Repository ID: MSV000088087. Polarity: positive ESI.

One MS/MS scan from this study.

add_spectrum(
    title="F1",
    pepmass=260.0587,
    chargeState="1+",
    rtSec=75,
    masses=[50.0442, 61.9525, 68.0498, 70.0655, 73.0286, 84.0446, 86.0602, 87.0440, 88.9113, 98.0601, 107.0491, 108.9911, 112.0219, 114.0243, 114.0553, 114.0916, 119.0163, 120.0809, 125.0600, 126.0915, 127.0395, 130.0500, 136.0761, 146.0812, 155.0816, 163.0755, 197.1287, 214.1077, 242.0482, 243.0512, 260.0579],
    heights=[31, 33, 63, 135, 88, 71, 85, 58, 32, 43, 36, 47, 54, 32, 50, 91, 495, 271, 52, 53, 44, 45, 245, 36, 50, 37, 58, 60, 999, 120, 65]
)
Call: Tentative composition C10H14NO5S+.
Peak assignments: 68.0498 C4H6N+; 70.0655 C4H8N+; 73.0286 C3H5O2+; 84.0446 C4H6NO+; 86.0602 C4H8NO+; 87.0440 C4H7O2+; 98.0601 C5H8NO+; 112.0219 C5H6NS+; 114.0553 C5H8NO2+; 114.0916 C6H12NO+; 119.0163 C4H7O2S+; 120.0809 C8H10N+; 125.0600 C7H9O2+; 126.0915 C7H12NO+; 127.0395 C6H7O3+; 130.0500 C5H8NO3+; 136.0761 C8H10NO+; 242.0482 C10H12NO4S+ (loss of H2O); 260.0579 precursor
Possible structures for C10H13NO5S [M+H]+ (probability): 4-amino-5-ethylsulfonyl-2-methoxybenzoic acid, CCS(=O)(=O)c1cc(C(=O)O)c(OC)cc1N: 0.19; something else: 0.81
